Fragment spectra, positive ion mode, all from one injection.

Spectrum(spectrum_id="S1", charge="1+", precursor_mz=537.4518, moz=np.array([81.070, 95.086, 107.086, 109.101, 121.101, 123.117, 127.112, 133.101, 135.117, 149.133, 153.127, 163.148, 189.164, 483.419]), rel_int=np.array([618, 905, 487, 999, 969, 447, 551, 445, 811, 675, 503, 488, 525, 535]), label=["C6H9+", "C7H11+", "C8H11+", "C8H13+", "", "", "C8H15O+", "", "", "C11H17+", "C10H17O+", "C12H19+", "C14H21+", "C33H55O2+"])
Annotation: Tentative composition C33H61O5+. This ion alone may not settle the call. (p = 0.75). Observed at 4.9 min.

Spectrum(spectrum_id="S2", charge="1+", precursor_mz=341.2435, moz=np.array([69.070, 73.065, 83.086, 95.086, 107.086, 109.101, 111.080, 140.071, 149.132, 158.081, 167.143, 238.180, 239.184, 341.244]), rel_int=np.array([85, 72, 287, 129, 69, 73, 81, 98, 111, 125, 636, 999, 98, 299]), label=["C5H9+", "C4H9O+", "C6H11+", "C7H11+", "C8H11+", "C8H13+", "C7H11O+", "C7H10NO2+", "C11H17+", "C7H12NO3+", "C11H19O+", "C14H24NO2+", "", "precursor"])
Annotation: Ion formula C18H33N2O4+; adduct and structure open. (p = 0.98). Observed at 4.9 min.

Spectrum(spectrum_id="S3", charge="1+", precursor_mz=283.1905, moz=np.array([71.086, 99.080, 109.101, 127.112, 139.075, 149.096, 151.075, 177.088, 201.164, 211.148, 229.159, 247.169, 248.173, 265.180]), rel_int=np.array([61, 73, 40, 82, 131, 46, 34, 53, 35, 38, 119, 999, 83, 121]), label=["C5H11+", "C6H11O+", "C8H13+", "C8H15O+", "C8H11O2+", "C10H13O+", "", "", "", "", "C16H21O+", "C16H23O2+", "", "C16H25O3+"])
Annotation: Ion formula C16H27O4+; adduct and structure open. (p = 0.99). Observed at 4.9 min.

Spectrum(spectrum_id="S4", charge="1+", precursor_mz=575.3577, moz=np.array([69.034, 69.070, 85.028, 97.065, 109.065, 115.075, 127.039, 145.101, 167.107, 269.190, 270.193, 299.237, 413.305, 414.309]), rel_int=np.array([54, 205, 262, 120, 139, 89, 116, 61, 88, 999, 110, 119, 513, 75]), label=["C4H5O+", "C5H9+", "C4H5O2+", "C6H9O+", "C7H9O+", "C6H11O2+", "C6H7O3+", "C11H13+", "C10H15O2+", "C19H25O+", "", "C21H31O+", "C27H41O3+", ""])
Annotation: Ion formula C33H51O8+; adduct and structure open. Likely class: Steroids and steroid derivatives. (p = 1.00). Observed at 4.9 min.
Chance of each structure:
  CC1=C(CCC(C)COC2OC(CO)C(O)C(O)C2O)OC2CC3C4CCC5=CC(=O)CCC5(C)C4CCC3(C)C12 as [M+H]+: 0.08
  CC(CCC1(O)OC2CC3C4CCC5=CC(=O)CCC5(C)C4CCC3(C)C2C1C)COC1OC(CO)C(O)C(O)C1O as [M+H-H2O]+: 0.04
  something else: 0.88

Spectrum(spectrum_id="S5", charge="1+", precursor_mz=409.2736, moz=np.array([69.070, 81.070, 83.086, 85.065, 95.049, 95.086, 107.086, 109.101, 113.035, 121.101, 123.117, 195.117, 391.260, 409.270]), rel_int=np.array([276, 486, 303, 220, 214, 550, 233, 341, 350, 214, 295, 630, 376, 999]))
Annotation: Unassigned. Observed at 5.0 min.

Spectrum(spectrum_id="S6", charge="1+", precursor_mz=302.2327, moz=np.array([69.070, 83.086, 86.060, 87.044, 97.101, 104.071, 111.080, 121.101, 130.050, 163.148, 181.159, 284.222, 285.225, 302.232]), rel_int=np.array([340, 166, 938, 114, 232, 569, 344, 86, 198, 149, 230, 999, 90, 315]), label=["C5H9+", "C6H11+", "C4H8NO+", "C4H7O2+", "C7H13+", "C4H10NO2+", "C7H11O+", "", "C5H8NO3+", "C12H19+", "C12H21O+", "C16H30NO3+", "", "precursor"])
Annotation: Ion C16H32NO4+, likely [M+H]+ of C16H31NO4; structure open. Likely class: Carboxylic acids and derivatives. (p = 0.98). Observed at 5.0 min.

Spectrum(spectrum_id="S7", charge="1+", precursor_mz=369.1807, moz=np.array([182.081, 196.112, 197.117, 201.115, 202.123, 208.112, 225.139, 236.107, 268.133, 285.160, 309.160, 323.139, 337.155, 341.149]), rel_int=np.array([106, 999, 101, 115, 131, 178, 90, 104, 250, 189, 310, 110, 121, 371]), label=["C9H12NO3+", "C14H14N+", "", "C13H15NO+•", "C13H16NO+", "C15H14N+", "C15H17N2+", "C16H14NO+", "C17H18NO2+", "C17H21N2O2+", "C19H21N2O2+", "C19H19N2O3+", "C20H21N2O3+", "C19H21N2O4+"])
Annotation: Ion C21H25N2O4+, likely [M+H]+ of C21H24N2O4; structure open. (p = 0.96). Observed at 5.0 min.

Spectrum(spectrum_id="S8", charge="1+", precursor_mz=481.4041, moz=np.array([81.070, 95.086, 107.086, 109.101, 121.101, 133.101, 135.117, 147.117, 159.117, 161.132, 173.133, 187.148, 463.393, 481.405]), rel_int=np.array([703, 868, 667, 871, 609, 999, 713, 799, 639, 693, 856, 606, 749, 710]), label=["C6H9+", "C7H11+", "C8H11+", "C8H13+", "", "", "", "", "C12H15+", "C12H17+", "C13H17+", "C14H19+", "C33H51O+", "precursor"])
Annotation: Ion formula C33H53O2+; adduct and structure open. Likely class: Prenol lipids. (p = 0.98). Observed at 5.0 min.

Spectrum(spectrum_id="S9", charge="1+", precursor_mz=499.4150, moz=np.array([81.070, 93.070, 95.086, 107.086, 109.101, 121.101, 127.112, 133.101, 135.117, 147.117, 153.127, 159.117, 161.133, 481.404]), rel_int=np.array([694, 508, 951, 681, 999, 728, 502, 663, 836, 762, 527, 605, 654, 680]), label=["C6H9+", "C7H9+", "C7H11+", "C8H11+", "C8H13+", "", "C8H15O+", "", "", "", "C10H17O+", "C12H15+", "C12H17+", ""])
Annotation: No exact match. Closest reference: Protopanaxadiol, CC(C)=CCCC(C)(O)C1CCC2(C)C1C(O)CC1C3(C)CCC(O)C(C)(C)C3CCC12C ([M+H-H2O]+ 443.3884), shifted by +56.0262 (+C3H4O). That gives C33H55O3+. The scaffold is a hypothesis. Observed at 5.0 min.

Spectrum(spectrum_id="S10", charge="1+", precursor_mz=379.2993, moz=np.array([69.070, 95.086, 109.101, 113.096, 141.070, 143.086, 169.101, 183.117, 195.117, 209.133, 235.148, 236.156, 237.163, 379.300]), rel_int=np.array([95, 275, 105, 292, 465, 172, 96, 121, 115, 127, 113, 699, 279, 999]), label=["C5H9+", "C7H11+", "C8H13+", "C7H13O+", "C11H9+", "C11H11+", "C13H13+", "C14H15+", "C15H15+", "C16H17+", "C18H19+", "C18H20+•", "", "precursor"])
Annotation: Tentative composition C27H39O+. (p = 0.83). Observed at 5.0 min.

Spectrum(spectrum_id="S11", charge="1+", precursor_mz=619.5443, moz=np.array([81.070, 93.070, 95.085, 107.085, 109.101, 119.085, 121.101, 123.117, 133.101, 135.117, 147.117, 149.132, 161.132, 163.148]), rel_int=np.array([746, 417, 999, 599, 976, 370, 729, 456, 394, 699, 386, 586, 386, 433]), label=["C6H9+", "C7H9+", "C7H11+", "C8H11+", "C8H13+", "C9H11+", "", "", "", "", "", "C11H17+", "C12H17+", "C12H19+"])
Annotation: Formula only (level 4): ion C43H71O2+; adduct uncertain. Observed at 5.0 min.

Spectrum(spectrum_id="S12", charge="1+", precursor_mz=471.3831, moz=np.array([81.070, 93.070, 95.086, 107.086, 109.101, 121.101, 123.117, 127.112, 133.101, 135.117, 147.117, 149.132, 153.127, 453.373]), rel_int=np.array([733, 414, 921, 650, 999, 701, 528, 447, 469, 981, 398, 763, 530, 398]), label=["C6H9+", "C7H9+", "C7H11+", "C8H11+", "C8H13+", "", "", "C8H15O+", "", "", "", "C11H17+", "", ""])
Annotation: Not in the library, but it fragments like Uvaol (CC1CCC2(CO)CCC3(C)C(=CCC4C5(C)CCC(O)C(C)(C)C5CCC43C)C2C1C) offset by +27.9949 = +CO. So [M+H]+ of C31H50O3. The scaffold is a hypothesis. Observed at 5.0 min.

Spectrum(spectrum_id="S13", charge="1+", precursor_mz=489.3938, moz=np.array([81.070, 93.070, 95.086, 107.086, 109.101, 121.101, 123.117, 127.112, 133.101, 135.117, 147.117, 149.133, 153.127, 203.180]), rel_int=np.array([767, 402, 855, 608, 999, 650, 482, 443, 416, 956, 360, 729, 617, 352]), label=["C6H9+", "C7H9+", "C7H11+", "C8H11+", "C8H13+", "", "", "C8H15O+", "", "", "", "C11H17+", "", "C15H23+"])
Annotation: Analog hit: Dipterocarpol | CC(C)=CCCC(C)(O)C1CCC2(C)C1CCC1C3(C)CCC(=O)C(C)(C)C3CCC12C | [M+H]+ | delta +46.0055 | +CH2O2. Ion C31H53O4+, neutral C31H52O4. Treat the relationship as a lead only. Observed at 5.0 min.

Spectrum(spectrum_id="S14", charge="1+", precursor_mz=507.4047, moz=np.array([81.070, 95.086, 107.086, 109.101, 121.101, 123.117, 127.112, 133.101, 135.117, 149.132, 153.127, 203.180, 453.373, 471.383]), rel_int=np.array([733, 964, 594, 958, 675, 509, 523, 437, 999, 826, 676, 443, 543, 505]), label=["C6H9+", "C7H11+", "C8H11+", "C8H13+", "", "", "C8H15O+", "", "", "C11H17+", "", "C15H23+", "C31H49O2+", "C31H51O3+"])
Annotation: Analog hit: Panaxadiol | CC1(C)CCCC(C)(C2CCC3(C)C2C(O)CC2C4(C)CCC(O)C(C)(C)C4CCC23C)O1 | [M+H]+ | delta +46.0055 | +CH2O2. So [M+H]+ of C31H54O5. Treat the relationship as a lead only. Observed at 5.0 min.

Spectrum(spectrum_id="S15", charge="1+", precursor_mz=355.2590, moz=np.array([69.070, 73.065, 83.086, 86.060, 95.086, 97.065, 111.080, 149.133, 153.102, 167.143, 171.113, 172.097, 252.196, 355.259]), rel_int=np.array([102, 98, 378, 113, 147, 85, 108, 122, 103, 739, 999, 288, 88, 582]), label=["C5H9+", "C4H9O+", "C6H11+", "C4H8NO+", "C7H11+", "C6H9O+", "C7H11O+", "C11H17+", "C8H13N2O+", "C11H19O+", "C8H15N2O2+", "C8H14NO3+", "C15H26NO2+", "precursor"])
Annotation: Ion formula C19H35N2O4+; adduct and structure open. Likely class: Carboxylic acids and derivatives. (p = 0.98). Observed at 5.1 min.

Spectrum(spectrum_id="S16", charge="1+", precursor_mz=637.5549, moz=np.array([81.070, 93.070, 95.086, 107.086, 109.101, 119.086, 121.101, 123.117, 133.101, 135.117, 147.117, 149.133, 161.132, 163.148]), rel_int=np.array([743, 395, 982, 631, 999, 381, 750, 479, 397, 668, 417, 653, 474, 529]), label=["C6H9+", "C7H9+", "C7H11+", "C8H11+", "C8H13+", "C9H11+", "", "", "", "", "", "C11H17+", "C12H17+", "C12H19+"])
Annotation: Formula only (level 4): C43H72O3, [M+H]+. Observed at 5.1 min.

Spectrum(spectrum_id="S17", charge="1+", precursor_mz=345.2537, moz=np.array([69.070, 83.086, 86.060, 97.101, 104.071, 111.117, 149.107, 174.115, 231.186, 244.193, 245.201, 274.168, 330.230, 345.253]), rel_int=np.array([20, 47, 65, 84, 37, 20, 18, 117, 34, 129, 167, 81, 23, 999]), label=["C5H9+", "C6H11+", "C4H8NO+", "C7H13+", "C4H10NO2+", "C8H15+", "C9H13N2+", "C11H14N2+•", "C15H23N2+", "C16H24N2+•", "C16H25N2+", "C16H22N2O2+•", "C20H30N2O2+•", "precursor"])
Annotation: Ion C21H33N2O2+, likely [M+H]+ of C21H32N2O2; structure open. (p = 0.72). Observed at 5.1 min.

Spectrum(spectrum_id="S18", charge="1+", precursor_mz=230.2116, moz=np.array([55.055, 57.070, 69.070, 71.086, 83.086, 88.112, 97.101, 114.091, 125.096, 142.123, 156.138, 212.201, 213.204, 230.212]), rel_int=np.array([16, 77, 87, 171, 28, 340, 43, 101, 22, 17, 22, 999, 67, 225]), label=["C4H7+", "C4H9+", "C5H9+", "C5H11+", "C6H11+", "C5H14N+", "C7H13+", "C6H12NO+", "C8H13O+", "C8H16NO+", "C9H18NO+", "C13H26NO+", "", "precursor"])
Annotation: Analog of 3-hydroxylauroyl amylamine (CCCCCCCCCC(O)CC(=O)NCCCCC); mass difference -56.0626, -C4H8. That gives C13H27NO2 ([M+H]+). Most simply C4H8 fewer (shorter chain), position undetermined. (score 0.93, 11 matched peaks). Observed at 5.1 min.

Spectrum(spectrum_id="S19", charge="1+", precursor_mz=242.2115, moz=np.array([69.070, 76.039, 83.086, 95.086, 97.101, 100.112, 111.081, 125.096, 126.091, 142.123, 149.133, 167.143, 224.201, 242.212]), rel_int=np.array([305, 168, 842, 115, 162, 189, 374, 140, 192, 184, 107, 300, 999, 580]), label=["C5H9+", "C2H6NO2+", "C6H11+", "C7H11+", "C7H13+", "C6H14N+", "C7H11O+", "C8H13O+", "C7H12NO+", "C8H16NO+", "C11H17+", "C11H19O+", "C14H26NO+", "precursor"])
Annotation: Ion C14H28NO2+, likely [M+H]+ of C14H27NO2; structure open. (p = 0.84). Observed at 5.1 min.
Chance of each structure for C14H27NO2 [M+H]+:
  CCCCCC(O)CC(=O)NC1CCCCC1 (in silico): 0.13
  something else: 0.87

Spectrum(spectrum_id="S20", charge="1+", precursor_mz=328.2847, moz=np.array([70.065, 74.060, 79.054, 81.070, 93.070, 95.086, 104.071, 261.246, 262.253, 274.253, 292.264, 293.267, 310.274, 328.285]), rel_int=np.array([49, 127, 38, 58, 72, 65, 78, 38, 37, 91, 999, 115, 284, 248]), label=["C4H8N+", "C3H8NO+", "", "C6H9+", "C7H9+", "C7H11+", "C4H10NO2+", "", "", "C19H32N+", "C19H34NO+", "", "C19H36NO2+", "precursor"])
Annotation: Ion C19H38NO3+, likely [M+H]+ of C19H37NO3; structure open. (p = 0.99). Observed at 5.1 min.

Spectrum(spectrum_id="S21", charge="1+", precursor_mz=549.4676, moz=np.array([81.070, 95.086, 107.086, 109.101, 121.101, 133.101, 135.117, 147.117, 149.133, 159.117, 161.133, 173.133, 187.148, 549.467]), rel_int=np.array([768, 985, 666, 999, 676, 863, 785, 769, 545, 548, 600, 653, 500, 661]), label=["C6H9+", "C7H11+", "C8H11+", "C8H13+", "", "", "", "", "C11H17+", "C12H15+", "C12H17+", "C13H17+", "C14H19+", "precursor"])
Annotation: Precursor ion composition C38H61O2+; no structure assigned. Observed at 5.1 min.

Spectrum(spectrum_id="S22", charge="1+", precursor_mz=353.1494, moz=np.array([146.060, 154.065, 182.081, 194.060, 194.097, 195.104, 196.112, 212.107, 234.091, 293.128, 311.139, 335.139, 336.145, 353.150]), rel_int=np.array([61, 56, 174, 60, 82, 183, 68, 59, 78, 50, 55, 466, 65, 999]), label=["C9H8NO+", "C11H8N+", "C9H12NO3+", "C13H8NO+", "C14H12N+", "C14H13N+•", "C14H14N+", "C14H14NO+", "C16H12NO+", "C18H17N2O2+", "C18H19N2O3+", "C20H19N2O3+", "", "precursor"])
Annotation: Ion C20H21N2O4+, likely [M+H]+ of C20H20N2O4; structure open. (p = 0.93). Observed at 5.1 min.
Chance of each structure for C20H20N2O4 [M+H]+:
  Chrundudine C, CC(=O)C1=C(O)C2C3c4c[nH]c5cccc(c45)C(O)C3C(C)(C)N2C1=O: 0.13
  something else: 0.87

Spectrum(spectrum_id="S23", charge="1+", precursor_mz=502.3527, moz=np.array([81.070, 95.086, 107.086, 109.101, 121.101, 123.117, 145.101, 209.133, 235.169, 285.185, 287.201, 407.295, 425.307, 443.316]), rel_int=np.array([999, 618, 547, 577, 673, 471, 430, 459, 449, 473, 553, 941, 442, 607]), label=["C6H9+", "C7H11+", "C8H11+", "C8H13+", "", "", "C11H13+", "C16H17+", "C15H23O2+", "C19H25O2+", "C19H27O2+", "C28H39O2+", "C28H41O3+", "C28H43O4+"])
Annotation: Ion formula C30H48NO5+; adduct and structure open. (p = 0.97). Observed at 5.1 min.

Spectrum(spectrum_id="S24", charge="1+", precursor_mz=296.2220, moz=np.array([81.070, 86.060, 95.086, 97.101, 104.071, 109.101, 121.101, 123.080, 130.050, 133.101, 135.117, 175.148, 193.159, 296.222]), rel_int=np.array([107, 999, 713, 179, 247, 160, 109, 107, 215, 111, 115, 249, 577, 530]), label=["C6H9+", "C4H8NO+", "C7H11+", "C7H13+", "C4H10NO2+", "C8H13+", "", "C8H11O+", "C5H8NO3+", "", "", "C13H19+", "C13H21O+", "precursor"])
Annotation: Ion formula C17H30NO3+; adduct and structure open. (p = 1.00). Observed at 5.2 min.

Spectrum(spectrum_id="S25", charge="1+", precursor_mz=314.2326, moz=np.array([69.070, 81.070, 83.086, 86.060, 95.086, 97.101, 104.071, 109.101, 121.101, 130.050, 133.101, 175.148, 193.159, 296.222]), rel_int=np.array([201, 178, 156, 999, 786, 232, 238, 199, 150, 282, 154, 258, 554, 785]), label=["C5H9+", "C6H9+", "C6H11+", "C4H8NO+", "C7H11+", "C7H13+", "C4H10NO2+", "C8H13+", "", "C5H8NO3+", "", "", "C13H21O+", "C17H30NO3+"])
Annotation: Ion formula C17H32NO4+; adduct and structure open. (p = 1.00). Observed at 5.2 min.

Spectrum(spectrum_id="S26", charge="1+", precursor_mz=288.2534, moz=np.array([57.070, 69.070, 81.070, 83.086, 84.044, 95.086, 102.055, 109.101, 120.066, 225.221, 252.232, 253.237, 270.243, 288.254]), rel_int=np.array([85, 103, 90, 116, 371, 136, 168, 82, 90, 109, 971, 85, 812, 999]), label=["C4H9+", "C5H9+", "C6H9+", "C6H11+", "C4H6NO+", "C7H11+", "C4H8NO2+", "C8H13+", "C4H10NO3+", "C15H29O+", "C16H30NO+", "", "C16H32NO2+", "precursor"])
Annotation: Ion C16H34NO3+, likely [M+H]+ of C16H33NO3; structure open. (p = 0.85). Observed at 5.2 min.

Spectrum(spectrum_id="S27", charge="1+", precursor_mz=151.1482, moz=np.array([57.070, 67.054, 69.070, 71.086, 81.070, 83.086, 93.070, 95.086, 96.089, 109.101, 110.060, 110.105, 123.117, 151.148]), rel_int=np.array([118, 77, 67, 101, 186, 36, 21, 999, 51, 674, 41, 38, 51, 492]), label=["C4H9+", "C5H7+", "C5H9+", "C5H11+", "C6H9+", "", "", "C7H11+", "", "C8H13+", "", "", "", "precursor"])
Annotation: Ion formula C11H19+; adduct and structure open. (p = 1.00). Observed at 5.2 min.

Spectrum(spectrum_id="S28", charge="1+", precursor_mz=327.2279, moz=np.array([57.070, 69.070, 83.086, 87.081, 95.086, 97.065, 97.101, 111.081, 121.101, 163.148, 181.159, 252.196, 253.199, 327.228]), rel_int=np.array([78, 140, 192, 105, 160, 79, 346, 98, 89, 128, 671, 999, 110, 153]), label=["C4H9+", "C5H9+", "C6H11+", "C5H11O+", "C7H11+", "C6H9O+", "C7H13+", "C7H11O+", "", "C12H19+", "C12H21O+", "C15H26NO2+", "", "precursor"])
Annotation: Ion formula C17H31N2O4+; adduct and structure open. (p = 1.00). Observed at 5.2 min.

Spectrum(spectrum_id="S29", charge="1+", precursor_mz=302.2689, moz=np.array([69.070, 81.070, 83.086, 86.060, 95.086, 97.101, 98.060, 109.101, 116.071, 266.248, 284.223, 284.258, 285.262, 302.269]), rel_int=np.array([178, 169, 164, 197, 200, 141, 151, 130, 139, 624, 191, 999, 113, 984]), label=["C5H9+", "C6H9+", "C6H11+", "C4H8NO+", "C7H11+", "C7H13+", "C5H8NO+", "C8H13+", "C5H10NO2+", "C17H32NO+", "", "C17H34NO2+", "", "precursor"])
Annotation: Ion C17H36NO3+, likely [M+H]+ of C17H35NO3; structure open. (p = 0.91). Observed at 5.2 min.

Spectrum(spectrum_id="S30", charge="1+", precursor_mz=268.1906, moz=np.array([57.070, 81.070, 95.086, 107.086, 109.065, 109.101, 121.101, 123.081, 123.117, 137.133, 147.117, 165.128, 166.131, 268.191]), rel_int=np.array([63, 124, 203, 59, 204, 76, 61, 218, 107, 509, 64, 999, 61, 152]), label=["C4H9+", "C6H9+", "C7H11+", "C8H11+", "C7H9O+", "C8H13+", "", "C8H11O+", "", "C10H17+", "", "C11H17O+", "", "precursor"])
Annotation: Ion formula C15H26NO3+; adduct and structure open. (p = 0.99). Observed at 5.2 min.

Spectrum(spectrum_id="S31", charge="1+", precursor_mz=220.1697, moz=np.array([71.086, 81.070, 93.070, 95.086, 99.081, 105.070, 106.073, 107.085, 116.107, 119.086, 122.097, 123.100, 135.117, 220.170]), rel_int=np.array([114, 23, 13, 15, 94, 966, 39, 14, 17, 14, 999, 41, 32, 510]), label=["C5H11+", "", "", "", "C6H11O+", "C8H9+", "", "", "", "", "C8H12N+", "", "", "precursor"])
Annotation: Ion C14H22NO+, likely [M+H]+ of C14H21NO; structure open. Likely class: Fatty Acyls. (p = 0.99). Observed at 5.2 min.
Chance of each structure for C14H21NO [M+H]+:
  3-methyl-N-(2-phenylethyl)pentanamide, CCC(C)CC(=O)NCCc1ccccc1: 0.13
  Phenylethylamide 219.2, CCCCCC(=O)NCCc1ccccc1: 0.09
  something else: 0.78

Spectrum(spectrum_id="S32", charge="1+", precursor_mz=149.1325, moz=np.array([55.055, 57.070, 69.070, 79.054, 81.070, 91.054, 93.070, 105.034, 105.070, 107.086, 108.089, 121.101, 122.104, 149.133]), rel_int=np.array([41, 58, 93, 64, 42, 43, 357, 113, 78, 932, 64, 860, 55, 999]), label=["C4H7+", "C4H9+", "C5H9+", "C6H7+", "C6H9+", "C7H7+", "C7H9+", "", "C8H9+", "C8H11+", "", "", "", "precursor"])
Annotation: Ion formula C11H17+; adduct and structure open. (p = 1.00). Observed at 5.2 min.

Spectrum(spectrum_id="S33", charge="1+", precursor_mz=256.1908, moz=np.array([57.070, 69.070, 73.065, 83.086, 95.086, 97.065, 97.101, 107.086, 109.101, 111.081, 123.117, 149.133, 167.143, 256.191]), rel_int=np.array([109, 139, 135, 502, 192, 115, 90, 88, 86, 147, 85, 175, 999, 163]), label=["C4H9+", "C5H9+", "C4H9O+", "C6H11+", "C7H11+", "C6H9O+", "C7H13+", "C8H11+", "C8H13+", "C7H11O+", "", "C11H17+", "C11H19O+", "precursor"])
Annotation: Ion formula C14H26NO3+; adduct and structure open. (p = 1.00). Observed at 5.2 min.

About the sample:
Organism: Alternaria
MS platform: Q Exactive
Study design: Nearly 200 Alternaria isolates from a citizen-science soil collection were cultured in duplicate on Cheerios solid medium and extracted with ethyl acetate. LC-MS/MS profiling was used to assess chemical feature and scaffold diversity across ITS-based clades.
Material: fungal culture extract
Extract: ethyl acetate
Method: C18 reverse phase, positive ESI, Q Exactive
Time: 3 weeks
Study: Chemical and Genetic Fungal Diversity
Keywords: LCMS, ALTERNARIA
